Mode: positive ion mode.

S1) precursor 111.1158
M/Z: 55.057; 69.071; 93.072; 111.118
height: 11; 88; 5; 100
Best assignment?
Ion formula C8H15+; adduct and structure open. Confidence 0.99. RT = 11.3 min.
Peak formulas, by exact mass: 111.118 precursor | 69.071 C5H9+ (C3H6 lost)

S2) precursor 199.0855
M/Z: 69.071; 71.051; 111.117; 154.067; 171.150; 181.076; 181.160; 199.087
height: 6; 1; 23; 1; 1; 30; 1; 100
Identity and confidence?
Likely formula C12H10N2O ([M+H]+, ion C12H11N2O+). Confidence 0.99. RT = 11.5 min.
Peak formulas, by exact mass: 199.087 precursor | 181.076 C12H9N2+ (H2O lost)

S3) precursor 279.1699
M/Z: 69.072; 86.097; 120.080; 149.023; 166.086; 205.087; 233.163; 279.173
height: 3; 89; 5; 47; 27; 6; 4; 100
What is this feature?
Likely formula C15H22N2O3 ([M+H]+, ion C15H23N2O3+). Confidence 0.99. RT = 11.5 min.
Candidates for C15H22N2O3 [M+H]+, with the chance of each: H-Ile-Phe, CCC(C)C(N)C(=O)NC(Cc1ccccc1)C(=O)O, p=17% | H-Leu-Phe-OH, CC(C)CC(N)C(=O)NC(Cc1ccccc1)C(=O)O, p=6% | not listed, p=77%
Peak formulas, by exact mass: 279.173 precursor | 233.163 C14H21N2O+ (CH2O2 lost) | 205.087 C12H13O3+ (C3H10N2 lost) | 166.086 C9H12NO2+ | 149.023 C8H5O3+ | 120.080 C8H10N+ | 86.097 C5H12N+

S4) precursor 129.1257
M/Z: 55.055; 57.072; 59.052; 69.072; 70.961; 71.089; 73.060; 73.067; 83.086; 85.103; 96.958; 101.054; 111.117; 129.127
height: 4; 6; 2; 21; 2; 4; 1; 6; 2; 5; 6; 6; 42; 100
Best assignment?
Ion formula C8H17O+; adduct and structure open. Confidence 1.00. RT = 11.7 min.
Peak formulas, by exact mass: 129.127 precursor | 111.117 C8H15+ (H2O lost) | 85.103 C6H13+ (C2H4O lost) | 83.086 C6H11+ (C2H6O lost) | 69.072 C5H9+ (C3H8O lost) | 55.055 C4H7+ (C4H10O lost)

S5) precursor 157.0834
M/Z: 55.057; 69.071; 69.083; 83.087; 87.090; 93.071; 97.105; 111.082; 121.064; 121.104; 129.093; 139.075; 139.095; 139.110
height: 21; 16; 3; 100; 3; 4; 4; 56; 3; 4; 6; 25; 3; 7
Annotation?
Ion formula C8H13O3+; adduct and structure open. Confidence 1.00. RT = 11.9 min.
Candidates, with the chance of each: 3,3,5-trimethyloxane-2,6-dione, CC1CC(C)(C)C(=O)OC1=O as [M+H]+, p=19% | 3-methyl-4-propan-2-yloxolane-2,5-dione, CC(C)C1C(=O)OC(=O)C1C as [M+H]+, p=4% | Suberic acid, O=C(O)CCCCCCC(=O)O as [M+H-H2O]+, p=4% | not listed, p=73%
Peak formulas, by exact mass: 139.075 C8H11O2+ (H2O lost) | 129.093 C7H13O2+ (CO lost) | 111.082 C7H11O+ (CH2O2 lost) | 93.071 C7H9+ (CH2O2 + H2O lost) | 83.087 C6H11+ (C2H2O3 lost) | 69.071 C5H9+ (C3H4O3 lost)

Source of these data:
Sample origin: Aspergillus sydowii
Instrument: TripleTOF 5600
Study design: Aspergillus sydowii was grown at optimal (1 M) and saturated (5.13 M) NaCl to study the metabolome under hypersaline stress. Culture supernatants were compared with their matching salt media controls without the fungus.
Preparation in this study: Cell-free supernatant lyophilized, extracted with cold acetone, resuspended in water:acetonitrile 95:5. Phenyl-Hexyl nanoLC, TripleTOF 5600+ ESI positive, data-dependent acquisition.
Material: culture supernatant
Strain: EXF-12860
Time: 4 days
Treatment: 5.13 M NaCl
Method: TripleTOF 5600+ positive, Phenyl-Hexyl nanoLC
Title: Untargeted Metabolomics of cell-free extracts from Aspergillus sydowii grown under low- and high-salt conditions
